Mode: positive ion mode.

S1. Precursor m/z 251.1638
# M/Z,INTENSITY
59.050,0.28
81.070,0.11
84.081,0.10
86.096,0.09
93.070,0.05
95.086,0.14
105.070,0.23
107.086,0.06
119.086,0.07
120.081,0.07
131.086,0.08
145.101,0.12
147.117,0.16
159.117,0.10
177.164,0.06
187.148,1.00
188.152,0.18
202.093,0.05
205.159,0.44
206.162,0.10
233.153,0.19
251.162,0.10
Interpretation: C15H23O3+; most likely C15H22O3 as [M+H]+. No structure assigned. Retention 2.5 min.
Fragment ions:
  m/z 251.162 C15H23O3+ precursor
  m/z 233.153 C15H21O2+ loss of H2O
  m/z 205.159 C14H21O+ loss of CH2O2
  m/z 187.148 C14H19+ loss of CH2O2 + H2O
  m/z 177.164 C13H21+ loss of C2H2O3
  m/z 159.117 C12H15+ loss of C3H8O3
  m/z 147.117 C11H15+
  m/z 145.101 C11H13+
  m/z 131.086 C10H11+
  m/z 119.086 C9H11+
  m/z 107.086 C8H11+
  m/z 105.070 C8H9+
  m/z 95.086 C7H11+
  m/z 93.070 C7H9+
  m/z 81.070 C6H9+
  m/z 59.050 C3H7O+

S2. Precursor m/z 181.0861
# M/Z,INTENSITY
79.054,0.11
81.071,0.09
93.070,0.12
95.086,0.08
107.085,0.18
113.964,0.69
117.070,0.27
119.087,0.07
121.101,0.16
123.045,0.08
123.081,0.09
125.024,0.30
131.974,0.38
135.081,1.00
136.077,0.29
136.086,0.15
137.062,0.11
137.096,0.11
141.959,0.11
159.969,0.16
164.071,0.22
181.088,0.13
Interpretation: Composition C10H13O3+; not identified further. Retention 2.6 min.
Fragment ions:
  m/z 137.096 C9H13O+ loss of CO2
  m/z 135.081 C9H11O+ loss of CH2O2
  m/z 125.024 C6H5O3+ loss of C4H8
  m/z 123.081 C8H11O+ loss of C2H2O2
  m/z 117.070 C9H9+ loss of CH2O2 + H2O
  m/z 107.085 C8H11+ loss of C2H2O3
  m/z 95.086 C7H11+ loss of C3H2O3
  m/z 93.070 C7H9+ loss of C3H4O3
  m/z 81.071 C6H9+
  m/z 79.054 C6H7+

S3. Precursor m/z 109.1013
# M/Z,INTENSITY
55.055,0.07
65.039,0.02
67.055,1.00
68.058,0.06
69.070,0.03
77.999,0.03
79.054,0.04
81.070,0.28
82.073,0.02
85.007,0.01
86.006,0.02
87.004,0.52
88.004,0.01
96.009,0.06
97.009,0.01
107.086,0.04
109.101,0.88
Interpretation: Composition C8H13+; not identified further. Retention 2.8 min.
Fragment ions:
  m/z 109.101 C8H13+ precursor
  m/z 81.070 C6H9+ loss of C2H4
  m/z 67.055 C5H7+ loss of C3H6
  m/z 55.055 C4H7+ loss of C4H6

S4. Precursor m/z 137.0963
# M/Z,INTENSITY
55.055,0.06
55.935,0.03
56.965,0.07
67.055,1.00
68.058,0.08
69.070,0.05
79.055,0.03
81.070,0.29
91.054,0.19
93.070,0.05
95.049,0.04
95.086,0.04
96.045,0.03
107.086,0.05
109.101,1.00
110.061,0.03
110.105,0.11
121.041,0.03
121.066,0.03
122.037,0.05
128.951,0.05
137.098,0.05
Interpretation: Composition C9H13O+; not identified further. Retention 2.8 min.
Fragment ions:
  m/z 109.101 C8H13+ loss of CO
  m/z 107.086 C8H11+ loss of CH2O
  m/z 95.049 C6H7O+ loss of C3H6
  m/z 93.070 C7H9+ loss of C2H4O
  m/z 91.054 C7H7+ loss of C2H6O
  m/z 81.070 C6H9+ loss of C3H4O
  m/z 69.070 C5H9+ loss of C4H4O
  m/z 67.055 C5H7+ loss of C4H6O
  m/z 55.055 C4H7+ loss of C5H6O

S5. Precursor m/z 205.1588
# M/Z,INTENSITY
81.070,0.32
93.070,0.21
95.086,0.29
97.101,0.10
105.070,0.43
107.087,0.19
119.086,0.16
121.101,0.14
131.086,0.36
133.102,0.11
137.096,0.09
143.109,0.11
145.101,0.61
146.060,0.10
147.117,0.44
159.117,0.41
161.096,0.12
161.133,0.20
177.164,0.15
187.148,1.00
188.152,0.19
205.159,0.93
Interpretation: Composition C14H21O+; not identified further. Retention 2.8 min.
Fragment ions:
  m/z 205.159 C14H21O+ precursor
  m/z 187.148 C14H19+ loss of H2O
  m/z 177.164 C13H21+ loss of CO
  m/z 161.133 C12H17+ loss of C2H4O
  m/z 161.096 C11H13O+ loss of C3H8
  m/z 159.117 C12H15+ loss of C2H6O
  m/z 147.117 C11H15+ loss of C3H6O
  m/z 145.101 C11H13+ loss of C3H8O
  m/z 137.096 C9H13O+ loss of C5H8
  m/z 133.102 C10H13+ loss of C4H8O
  m/z 131.086 C10H11+ loss of C4H10O
  m/z 121.101 C9H13+ loss of C5H8O
  m/z 119.086 C9H11+ loss of C5H10O
  m/z 105.070 C8H9+
  m/z 97.101 C7H13+
  m/z 95.086 C7H11+
  m/z 93.070 C7H9+
  m/z 81.070 C6H9+

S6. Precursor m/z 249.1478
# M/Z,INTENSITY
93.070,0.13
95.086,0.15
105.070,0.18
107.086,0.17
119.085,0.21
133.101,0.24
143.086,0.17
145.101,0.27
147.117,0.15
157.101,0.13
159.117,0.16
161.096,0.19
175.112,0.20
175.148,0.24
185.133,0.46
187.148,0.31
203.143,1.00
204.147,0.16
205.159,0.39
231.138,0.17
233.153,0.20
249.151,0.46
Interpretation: C15H21O3+; most likely C15H20O3 as [M+H]+. No structure assigned. Retention 2.8 min.
Fragment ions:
  m/z 249.151 C15H21O3+ precursor
  m/z 231.138 C15H19O2+ loss of H2O
  m/z 205.159 C14H21O+ loss of CO2
  m/z 203.143 C14H19O+ loss of CH2O2
  m/z 187.148 C14H19+ loss of CH2O3
  m/z 185.133 C14H17+ loss of CH2O2 + H2O
  m/z 175.148 C13H19+ loss of C2H2O3
  m/z 175.112 C12H15O+ loss of C3H6O2
  m/z 161.096 C11H13O+ loss of C4H8O2
  m/z 159.117 C12H15+ loss of C3H6O3
  m/z 157.101 C12H13+ loss of C3H8O3
  m/z 147.117 C11H15+
  m/z 145.101 C11H13+
  m/z 143.086 C11H11+
  m/z 133.101 C10H13+
  m/z 119.085 C9H11+
  m/z 107.086 C8H11+
  m/z 105.070 C8H9+
  m/z 95.086 C7H11+
  m/z 93.070 C7H9+

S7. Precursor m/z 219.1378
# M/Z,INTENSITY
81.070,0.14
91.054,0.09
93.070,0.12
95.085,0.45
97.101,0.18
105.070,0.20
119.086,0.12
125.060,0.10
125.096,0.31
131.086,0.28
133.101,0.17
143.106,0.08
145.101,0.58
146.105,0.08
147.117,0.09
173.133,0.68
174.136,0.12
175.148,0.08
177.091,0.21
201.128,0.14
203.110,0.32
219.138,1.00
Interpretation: Composition C14H19O2+; not identified further. Retention 2.9 min.
Fragment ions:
  m/z 219.138 C14H19O2+ precursor
  m/z 201.128 C14H17O+ loss of H2O
  m/z 177.091 C11H13O2+ loss of C3H6
  m/z 175.148 C13H19+ loss of CO2
  m/z 173.133 C13H17+ loss of CH2O2
  m/z 147.117 C11H15+ loss of C3H4O2
  m/z 145.101 C11H13+ loss of C3H6O2
  m/z 143.106 C8H15O2+ loss of C6H4
  m/z 133.101 C10H13+ loss of C4H6O2
  m/z 131.086 C10H11+ loss of C4H8O2
  m/z 125.096 C8H13O+ loss of C6H6O
  m/z 125.060 C7H9O2+ loss of C7H10
  m/z 119.086 C9H11+
  m/z 105.070 C8H9+
  m/z 97.101 C7H13+
  m/z 95.085 C7H11+
  m/z 93.070 C7H9+
  m/z 91.054 C7H7+
  m/z 81.070 C6H9+

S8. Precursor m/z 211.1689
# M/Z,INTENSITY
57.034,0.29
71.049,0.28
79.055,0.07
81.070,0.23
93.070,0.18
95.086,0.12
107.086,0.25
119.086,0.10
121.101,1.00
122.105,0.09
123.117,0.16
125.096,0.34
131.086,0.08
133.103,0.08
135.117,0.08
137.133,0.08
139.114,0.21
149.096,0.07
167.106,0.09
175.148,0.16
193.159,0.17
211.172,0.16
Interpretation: Composition C13H23O2+; not identified further. Retention 3.1 min.
Fragment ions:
  m/z 193.159 C13H21O+ loss of H2O
  m/z 175.148 C13H19+ loss of 2 H2O
  m/z 167.106 C10H15O2+ loss of C3H8
  m/z 149.096 C10H13O+ loss of C3H10O
  m/z 137.133 C10H17+ loss of C3H6O2
  m/z 135.117 C10H15+ loss of C3H8O2
  m/z 131.086 C10H11+ loss of C3H12O2
  m/z 125.096 C8H13O+ loss of C5H10O
  m/z 123.117 C9H15+ loss of C4H8O2
  m/z 121.101 C9H13+ loss of C4H10O2
  m/z 107.086 C8H11+
  m/z 95.086 C7H11+
  m/z 93.070 C7H9+
  m/z 81.070 C6H9+
  m/z 79.055 C6H7+
  m/z 71.049 C4H7O+
  m/z 57.034 C3H5O+

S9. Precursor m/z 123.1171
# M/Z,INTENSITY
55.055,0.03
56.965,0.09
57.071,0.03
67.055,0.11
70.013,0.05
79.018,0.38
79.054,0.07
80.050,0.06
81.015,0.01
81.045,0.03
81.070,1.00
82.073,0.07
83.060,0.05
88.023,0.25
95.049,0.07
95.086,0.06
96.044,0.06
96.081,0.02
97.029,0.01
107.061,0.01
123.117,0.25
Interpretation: Composition C9H15+; not identified further. Retention 3.3 min.
Fragment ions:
  m/z 123.117 C9H15+ precursor
  m/z 95.086 C7H11+ loss of C2H4
  m/z 81.070 C6H9+ loss of C3H6
  m/z 79.054 C6H7+ loss of C3H8
  m/z 67.055 C5H7+ loss of C4H8

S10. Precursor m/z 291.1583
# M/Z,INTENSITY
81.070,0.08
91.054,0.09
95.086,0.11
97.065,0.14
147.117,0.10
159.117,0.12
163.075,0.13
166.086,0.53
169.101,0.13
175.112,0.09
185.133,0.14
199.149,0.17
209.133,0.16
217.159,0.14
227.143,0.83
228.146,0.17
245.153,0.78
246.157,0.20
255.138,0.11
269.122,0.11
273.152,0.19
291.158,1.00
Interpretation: C17H23O4+; most likely C17H22O4 as [M+H]+. No structure assigned. Retention 3.4 min.
Fragment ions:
  m/z 291.158 C17H23O4+ precursor
  m/z 255.138 C17H19O2+ loss of 2 H2O
  m/z 245.153 C16H21O2+ loss of CH2O2
  m/z 227.143 C16H19O+ loss of CH2O2 + H2O
  m/z 217.159 C15H21O+ loss of C2H2O3
  m/z 209.133 C16H17+ loss of CH6O4
  m/z 199.149 C15H19+ loss of C2H4O4
  m/z 185.133 C14H17+
  m/z 175.112 C12H15O+
  m/z 169.101 C13H13+
  m/z 163.075 C10H11O2+
  m/z 159.117 C12H15+
  m/z 147.117 C11H15+
  m/z 97.065 C6H9O+
  m/z 95.086 C7H11+
  m/z 91.054 C7H7+
  m/z 81.070 C6H9+

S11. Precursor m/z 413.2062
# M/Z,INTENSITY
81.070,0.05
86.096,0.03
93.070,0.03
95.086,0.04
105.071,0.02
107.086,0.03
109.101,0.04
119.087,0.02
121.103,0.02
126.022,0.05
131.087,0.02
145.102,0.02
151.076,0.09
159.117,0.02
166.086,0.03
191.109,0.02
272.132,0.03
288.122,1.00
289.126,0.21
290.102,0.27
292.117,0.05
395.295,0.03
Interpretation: Not annotated. Retention 3.5 min.

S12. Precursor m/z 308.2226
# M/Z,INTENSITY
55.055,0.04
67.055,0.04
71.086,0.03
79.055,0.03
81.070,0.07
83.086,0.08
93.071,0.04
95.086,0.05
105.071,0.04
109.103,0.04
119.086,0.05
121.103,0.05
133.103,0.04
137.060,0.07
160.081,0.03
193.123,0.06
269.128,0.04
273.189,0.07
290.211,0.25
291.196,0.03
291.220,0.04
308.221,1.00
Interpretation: Ion formula probably C18H30NO3+. Retention 3.5 min.
Fragment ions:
  m/z 308.221 C18H30NO3+ precursor
  m/z 291.220 C18H29NO2+•
  m/z 291.196 C18H27O3+ loss of NH3
  m/z 290.211 C18H28NO2+ loss of H2O
  m/z 193.123 C12H17O2+
  m/z 137.060 C8H9O2+
  m/z 119.086 C9H11+
  m/z 105.071 C8H9+
  m/z 95.086 C7H11+
  m/z 93.071 C7H9+
  m/z 83.086 C6H11+
  m/z 81.070 C6H9+
  m/z 79.055 C6H7+
  m/z 71.086 C5H11+
  m/z 67.055 C5H7+
  m/z 55.055 C4H7+

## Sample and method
Organism or sample type: Mus musculus
Acquired on: Q-Exactive
Preparation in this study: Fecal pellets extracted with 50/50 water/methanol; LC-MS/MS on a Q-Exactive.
Cage: 4
Time: collection 9
Treatment: room air control
Material: feces
Genotype: LDLR knockout
Extract: 50/50 water/methanol
Setting: On counter
Medium: high-fat diet
Dose: 8 weeks
Latitude and longitude as deposited: 32.84 N, 117.26 W
Title: Mouse Fecal Metabolites
Tags: Mouse, Fecal, Feces
Accession: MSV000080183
